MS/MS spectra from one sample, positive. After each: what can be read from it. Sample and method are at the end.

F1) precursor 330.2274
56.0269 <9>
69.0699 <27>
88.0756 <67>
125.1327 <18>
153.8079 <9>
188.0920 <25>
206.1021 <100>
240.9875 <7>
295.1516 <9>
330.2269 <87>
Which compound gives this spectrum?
The ion is C17H32NO5+. RT = 62 s Collision energy 30.

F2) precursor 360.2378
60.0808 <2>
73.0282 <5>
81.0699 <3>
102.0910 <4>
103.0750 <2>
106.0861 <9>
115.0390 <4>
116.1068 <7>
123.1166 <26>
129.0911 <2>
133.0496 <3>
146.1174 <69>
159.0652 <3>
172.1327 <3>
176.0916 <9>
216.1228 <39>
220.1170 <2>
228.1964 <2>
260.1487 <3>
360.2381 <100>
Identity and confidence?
C18H34NO6+; most likely C18H33NO6 as [M+H]+. No structure assigned. RT = 48 s Collision energy 30.
Ranked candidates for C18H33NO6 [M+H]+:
COC(=O)CCC(=O)OC1CC(C)(C)N(OCC(C)(C)O)C(C)(C)C1 (0.34)
CC(C)(O)CON1C(C)(C)CC(OC(=O)CCCC(=O)O)CC1(C)C (0.11)
none of these (0.55)

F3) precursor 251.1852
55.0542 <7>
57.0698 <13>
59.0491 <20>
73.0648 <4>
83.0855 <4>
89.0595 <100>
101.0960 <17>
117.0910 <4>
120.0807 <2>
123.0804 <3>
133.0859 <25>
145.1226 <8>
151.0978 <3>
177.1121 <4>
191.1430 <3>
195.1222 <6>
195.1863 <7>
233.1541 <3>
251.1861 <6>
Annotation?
Neutral formula C12H26O5 ([M+H]+); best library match Tetraethyleneglycol monobutyl ether, SMILES CCCCOCCOCCOCCOCCO. RT = 50 s Collision energy 30.

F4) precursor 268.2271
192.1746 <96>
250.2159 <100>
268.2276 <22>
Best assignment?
The ion is C16H30NO2+. RT = 72 s Collision energy 30.

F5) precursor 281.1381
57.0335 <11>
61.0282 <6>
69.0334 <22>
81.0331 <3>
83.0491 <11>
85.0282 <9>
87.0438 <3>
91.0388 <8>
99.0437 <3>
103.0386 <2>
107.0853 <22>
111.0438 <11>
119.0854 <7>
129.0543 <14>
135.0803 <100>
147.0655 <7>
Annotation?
The ion is C15H21O5+. RT = 70 s Collision energy 30.
Ranked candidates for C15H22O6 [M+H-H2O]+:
Cc1ccc(C2OC(CO)C(O)C(C(O)CO)O2)cc1C (0.27)
Cc1ccc(C2OCC(O)C(C(O)C(O)CO)O2)cc1C (0.09)
Cc1ccc(C2OCC(O)C(C(O)C(O)CO)O2)c(C)c1 (0.07)
none of these (0.57)

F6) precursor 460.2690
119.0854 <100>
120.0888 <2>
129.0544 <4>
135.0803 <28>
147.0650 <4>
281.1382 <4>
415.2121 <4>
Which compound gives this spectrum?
Level 4: C26H38NO6+. RT = 70 s Collision energy 30.

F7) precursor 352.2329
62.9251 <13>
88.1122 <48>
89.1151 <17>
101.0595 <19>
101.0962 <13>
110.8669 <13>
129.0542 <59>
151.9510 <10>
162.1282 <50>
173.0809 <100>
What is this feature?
The ion is C16H34NO7+. RT = 58 s Collision energy 30.

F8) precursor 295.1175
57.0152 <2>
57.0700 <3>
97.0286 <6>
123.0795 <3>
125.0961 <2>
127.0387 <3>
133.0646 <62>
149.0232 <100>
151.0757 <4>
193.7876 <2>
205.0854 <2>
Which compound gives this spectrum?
The ion is C15H19O6+. RT = 67 s Collision energy 30.

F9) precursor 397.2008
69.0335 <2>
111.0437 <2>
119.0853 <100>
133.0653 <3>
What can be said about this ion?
The ion is C24H29O5+. RT = 74 s Collision energy 30.
Ranked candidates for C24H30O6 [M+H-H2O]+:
Dimethyldibenzylidene sorbitol, Cc1ccc(C2OC3COC(c4ccc(C)c(C)c4)OC3C(C(O)CO)O2)cc1C (0.21)
Cc1ccc(C)c(C2OC3COC(c4cc(C)ccc4C)OC3C(C(O)CO)O2)c1 (0.07)
none of these (0.72)

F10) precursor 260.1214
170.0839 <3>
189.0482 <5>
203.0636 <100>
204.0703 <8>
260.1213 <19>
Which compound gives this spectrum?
Level 4: C14H18N3S+. RT = 70 s Collision energy 30.

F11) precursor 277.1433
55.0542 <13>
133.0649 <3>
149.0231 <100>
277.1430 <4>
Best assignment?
The ion is C16H21O4+. RT = 67 s Collision energy 30.

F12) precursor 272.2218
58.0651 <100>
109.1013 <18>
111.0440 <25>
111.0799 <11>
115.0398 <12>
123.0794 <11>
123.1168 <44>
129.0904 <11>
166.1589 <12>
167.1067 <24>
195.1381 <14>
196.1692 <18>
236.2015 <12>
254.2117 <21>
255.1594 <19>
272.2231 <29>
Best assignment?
The ion is C15H30NO3+. RT = 52 s Collision energy 30.

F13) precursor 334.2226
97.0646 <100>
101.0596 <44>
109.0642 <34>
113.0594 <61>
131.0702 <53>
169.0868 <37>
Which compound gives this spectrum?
The ion is C16H32NO6+. RT = 60 s Collision energy 30.

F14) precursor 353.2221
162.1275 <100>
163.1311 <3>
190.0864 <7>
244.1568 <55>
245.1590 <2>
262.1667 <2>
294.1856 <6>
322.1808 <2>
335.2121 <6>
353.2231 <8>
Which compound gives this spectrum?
The ion is C22H29N2O2+. Class: Oxazinanes. RT = 55 s Collision energy 30.

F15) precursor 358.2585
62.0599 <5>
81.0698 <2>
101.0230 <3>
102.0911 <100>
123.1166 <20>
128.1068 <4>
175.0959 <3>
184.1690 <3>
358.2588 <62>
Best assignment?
Best ion formula, uncertain: C19H36NO5+. RT = 52 s Collision energy 30.
Ranked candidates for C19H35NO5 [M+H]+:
CCCCOC(=O)CCC(=O)OC1CC(C)(C)N(CCO)C(C)(C)C1 (in silico) (0.12)
none of these (0.88)

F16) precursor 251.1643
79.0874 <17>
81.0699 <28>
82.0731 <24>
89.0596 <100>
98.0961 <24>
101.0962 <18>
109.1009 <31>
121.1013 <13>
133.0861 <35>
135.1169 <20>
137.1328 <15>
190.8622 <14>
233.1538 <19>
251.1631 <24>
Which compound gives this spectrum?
C15H23O3+; most likely C15H22O3 as [M+H]+. No structure assigned. RT = 55 s Collision energy 30.
Ranked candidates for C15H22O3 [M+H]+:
3,8-Dihydroxyfuran, CC1(C)CC2CC(C)(O)c3cocc3C(O)C2C1 (0.32)
none of these (0.68)

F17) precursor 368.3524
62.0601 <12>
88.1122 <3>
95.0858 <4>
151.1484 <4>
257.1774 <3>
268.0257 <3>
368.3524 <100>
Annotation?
Level 3: NAE 21:1 | C23H45NO2 | [M+H]+. RT = 61 s Collision energy 30.

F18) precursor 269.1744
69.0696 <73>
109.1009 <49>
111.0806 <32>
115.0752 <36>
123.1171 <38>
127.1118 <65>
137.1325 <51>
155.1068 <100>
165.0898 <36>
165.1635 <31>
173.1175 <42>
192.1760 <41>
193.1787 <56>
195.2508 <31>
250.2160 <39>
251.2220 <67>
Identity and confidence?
The ion is C15H25O4+. RT = 75 s Collision energy 30.

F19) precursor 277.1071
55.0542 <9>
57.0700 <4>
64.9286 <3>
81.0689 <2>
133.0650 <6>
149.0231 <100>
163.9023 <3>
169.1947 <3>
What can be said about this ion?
The ion is C15H17O5+. Class: Benzene and substituted derivatives. RT = 68 s Collision energy 30.

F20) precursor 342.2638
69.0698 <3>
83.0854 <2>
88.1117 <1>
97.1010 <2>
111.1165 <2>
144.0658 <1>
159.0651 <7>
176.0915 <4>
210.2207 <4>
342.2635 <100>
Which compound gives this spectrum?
The ion is C19H36NO4+. RT = 53 s Collision energy 30.

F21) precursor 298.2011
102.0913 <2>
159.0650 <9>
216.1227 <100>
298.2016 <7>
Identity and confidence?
The ion is C16H28NO4+. RT = 70 s Collision energy 30.

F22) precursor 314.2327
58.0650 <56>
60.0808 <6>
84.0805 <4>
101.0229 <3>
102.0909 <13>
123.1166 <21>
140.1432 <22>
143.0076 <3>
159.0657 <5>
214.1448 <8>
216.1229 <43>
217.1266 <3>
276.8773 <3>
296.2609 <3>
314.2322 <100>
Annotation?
The ion is C17H32NO4+. RT = 48 s Collision energy 30.

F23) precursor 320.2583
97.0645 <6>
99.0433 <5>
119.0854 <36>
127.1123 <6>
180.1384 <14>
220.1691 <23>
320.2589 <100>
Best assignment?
C20H34NO2+; most likely C20H33NO2 as [M+H]+. No structure assigned. RT = 55 s Collision energy 30.

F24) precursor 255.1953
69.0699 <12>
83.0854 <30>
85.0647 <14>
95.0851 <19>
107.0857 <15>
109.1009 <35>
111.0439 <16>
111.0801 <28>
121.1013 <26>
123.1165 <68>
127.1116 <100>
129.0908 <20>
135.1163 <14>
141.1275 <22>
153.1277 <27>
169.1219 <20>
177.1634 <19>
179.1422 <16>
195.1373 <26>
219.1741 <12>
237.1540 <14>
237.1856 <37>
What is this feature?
The ion is C15H27O3+. RT = 59 s Collision energy 30.

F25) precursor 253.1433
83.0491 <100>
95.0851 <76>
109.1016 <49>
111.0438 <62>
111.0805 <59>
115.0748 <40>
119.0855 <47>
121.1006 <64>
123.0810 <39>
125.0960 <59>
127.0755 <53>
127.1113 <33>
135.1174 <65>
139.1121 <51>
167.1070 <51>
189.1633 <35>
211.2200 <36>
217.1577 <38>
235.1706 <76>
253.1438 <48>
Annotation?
The ion is C14H21O4+. May be an in-source fragment. RT = 60 s Collision energy 30.

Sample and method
Sample origin: Caenorhabditis elegans
MS platform: Thermo Orbitrap ID-X Tribrid
Sample: medium: NGM plates with OP50, 51 mM NaCl; genotype: osm-8(dr170) mutant; time: day 1 adult; material: whole worms (day 1 adults); method: positive mode lipidomics, C18; sample source: C.Elegans tissue
Study: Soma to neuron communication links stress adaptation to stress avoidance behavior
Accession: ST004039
